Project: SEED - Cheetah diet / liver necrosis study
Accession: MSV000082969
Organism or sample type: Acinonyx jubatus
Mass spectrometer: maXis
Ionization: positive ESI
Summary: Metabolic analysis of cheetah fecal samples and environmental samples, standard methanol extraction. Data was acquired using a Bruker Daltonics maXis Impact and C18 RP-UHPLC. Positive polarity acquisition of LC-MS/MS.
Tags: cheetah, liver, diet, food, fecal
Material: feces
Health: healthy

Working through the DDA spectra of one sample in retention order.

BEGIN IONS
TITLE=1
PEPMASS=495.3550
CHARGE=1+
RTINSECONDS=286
95.0858 4
109.0776 5
124.0841 3
126.1033 8 C6H12N3+
153.0641 6
165.0924 4
170.0932 65 C7H12N3O2+
171.0965 8
180.1126 4
197.1393 24 C9H17N4O+
206.0914 4
209.1169 3
224.1020 12
241.1303 100 C10H17N4O3+
242.1314 8
243.1277 4
433.3520 6
434.3549 3
477.3438 81 C26H45N4O4+ loss of H2O
478.3454 25
479.3555 8
495.3546 92 C26H47N4O5+ (precursor)
END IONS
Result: Likely formula C26H46N4O5 ([M+H]+, ion C26H47N4O5+). Confidence 0.97.
Possible structures for C26H46N4O5 [M+H]+ (probability): CCCCCCCCCCCCCC(O)CC(=O)NCCC(=O)NC(Cc1cncn1C)C(=O)O (in silico), p=0.06; Cn1cncc1CC(NC(=O)CCNC(=O)CCCCCCCCCCCCCCCO)C(=O)O (in silico), p=0.04; something else, p=0.90

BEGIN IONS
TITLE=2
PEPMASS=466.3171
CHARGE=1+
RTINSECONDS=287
107.0851 11 C8H11+
133.1001 11
158.0818 31 C7H12NO3+
159.1174 14 C12H15+
183.1150 10
185.1338 13 C14H17+
199.1479 21 C15H19+
201.1634 10 C15H21+
209.1325 30 C16H17+
213.1649 35 C16H21+
223.1460 12
227.1428 36 C16H19O+
227.1770 12
241.1968 12 C18H25+
293.2287 15
295.2446 12
319.2423 54 C24H31+
320.2433 13
337.2527 100 C24H33O+
338.2567 37
412.2852 94 C26H38NO3+ loss of 3 H2O
413.2892 39
END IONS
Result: C26H43NO6, [M+H]+: glycocholic acid or an isomer (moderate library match). C12CC(O)CCC1(C)C1CC(O)C3(C)C(C(C)CCC(O)=NCC(=O)O)CCC3C1C(O)C2. Belongs to Lipids and lipid-like molecules / Steroids and steroid derivatives.

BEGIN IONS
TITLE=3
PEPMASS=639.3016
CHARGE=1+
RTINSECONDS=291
209.1277 7
289.1554 6 C9H18FN8O2+
301.1547 69
302.1578 12
303.1365 11
328.1431 9
329.1526 33
330.1545 7
367.1630 6
371.1580 6
401.1721 12
402.1764 5
413.1696 18
429.1658 100
430.1704 34
431.1807 65
432.1823 19
516.2344 51
517.2386 26
602.0235 10
621.2881 6 C35H35F2N8O+ loss of H2O
639.3057 47 C35H37F2N8O2+ (precursor)
END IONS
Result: Formula C35H36F2N8O2 ([M+H]+), rings plus double bonds: 21. No structure assigned.

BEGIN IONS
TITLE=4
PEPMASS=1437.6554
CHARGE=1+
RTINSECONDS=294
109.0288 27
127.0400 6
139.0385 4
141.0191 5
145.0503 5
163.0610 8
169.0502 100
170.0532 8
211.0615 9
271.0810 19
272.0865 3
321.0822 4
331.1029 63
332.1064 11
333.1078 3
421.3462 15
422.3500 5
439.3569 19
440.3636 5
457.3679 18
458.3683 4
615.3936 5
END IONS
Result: C67H104O33, [M+H]+: soyasaponin Ab or an isomer (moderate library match). CC(=O)OCC1OC(OC2C(O)COC(OC3C(O)C(C)(C)CC4C5=CCC6C7(C)CCC(OC8OC(C(=O)O)C(O)C(O)C8OC8OC(CO)C(O)C(O)C8OC8OC(CO)C(O)C(O)C8O)C(C)(CO)C7CCC6(C)C5(C)CCC43C)C2O)C(OC(C)=O)C(OC(C)=O)C1OC(C)=O. Belongs to Lipids and lipid-like molecules > Prenol lipids.

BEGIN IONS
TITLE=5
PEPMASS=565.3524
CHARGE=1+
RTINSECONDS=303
85.0292 10 C4H5O2+
107.0880 5
126.0222 20 C2H8NO3S+
137.1379 4
144.1016 8 C7H14NO2+
149.1310 4
251.2349 6
279.2316 3 C18H31O2+
315.2513 22
340.2925 4
353.2702 6 C21H37O4+
386.2456 5
404.2377 6
439.3506 12
440.3375 67 C25H46NO5+
441.3465 13
447.0900 4
447.1276 10
562.3247 4
565.3527 100 C27H53N2O8S+ (precursor)
END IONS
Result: Likely formula C27H52N2O8S ([M+H]+, ion C27H53N2O8S+). Class: Fatty Acyls. Confidence 0.93.
Possible structures for C27H52N2O8S [M+H]+ (probability): C[N+](C)(C)CC(CC(=O)[O-])OC(=O)CCCCCCCCCCCCCCCCC(=O)NCCS(=O)(=O)O (in silico), p=0.22; something else, p=0.78

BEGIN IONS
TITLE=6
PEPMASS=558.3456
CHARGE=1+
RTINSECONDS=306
126.0205 19
145.1012 15 C11H13+
159.1178 17 C12H15+
171.1162 16
185.1326 12 C14H17+
201.1649 20 C15H21+
213.1645 12 C16H21+
215.1777 11
227.1845 16 C14H27S+
228.1863 11
239.1818 11
241.1938 16
250.1113 19 C10H20NO4S+
253.1969 26 C19H25+
254.2035 11 C19H26+•
255.2083 11
379.3026 35
380.3014 13
502.2963 38 C26H46O7S+•
503.3008 14
504.3127 100
505.3163 41
END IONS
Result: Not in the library, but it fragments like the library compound (CC(CCC(O)C(C)C(=O)NCCS(=O)(=O)O)C1CCC2C3C(O)CC4CC(O)CCC4(C)C3CC(O)C12C) offset by -15.9949 = -O. 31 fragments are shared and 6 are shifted. So [M+H]+ of C29H51NO7S. Most simply one oxygen fewer (a deoxy form), position undetermined. The scaffold is a hypothesis.

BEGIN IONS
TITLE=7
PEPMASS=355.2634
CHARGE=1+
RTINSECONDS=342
85.0294 39 C4H5O2+
93.0690 11
95.0855 15 C7H11+
105.0705 15 C8H9+
107.0847 16
121.1033 18
133.1019 14 C10H13+
145.1012 94 C11H13+
146.1060 21
147.1172 14 C11H15+
149.1329 49 C11H17+
159.1172 16 C12H15+
161.1330 20 C12H17+
199.1490 25 C15H19+
201.1626 19
213.1646 14 C16H21+
215.1781 12
227.1767 10
309.2570 100 C23H33+ loss of CH2O2
310.2596 25
337.2521 16 C24H33O+ loss of H2O
355.2611 27 C24H35O2+ (precursor)
END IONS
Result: Ion formula C24H35O2+; adduct and structure open. Class: Steroids and steroid derivatives. May be an in-source fragment. Confidence 1.00.

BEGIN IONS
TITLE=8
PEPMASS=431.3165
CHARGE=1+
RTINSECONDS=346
95.0862 19 C7H11+
107.0858 29 C8H11+
109.1015 14 C8H13+
119.0861 100 C9H11+
135.0812 76 C9H11O+
143.0861 21 C11H11+
145.1010 13 C11H13+
147.1181 12 C11H15+
157.1018 13 C12H13+
159.1169 23 C12H15+
169.1027 12 C13H13+
197.1340 17 C15H17+
225.1637 18 C17H21+
235.1689 16 C15H23O2+
251.1803 20
269.1905 23 C19H25O+
287.2016 23 C19H27O2+
297.2225 12 C21H29O+
377.2824 14
395.2941 66 C27H39O2+ loss of 2 H2O
396.3018 25 C27H40O2+•
413.3049 20 C27H41O3+ loss of H2O
END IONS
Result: Ion formula C27H43O4+; adduct and structure open. Class: Steroids and steroid derivatives. Confidence 1.00.
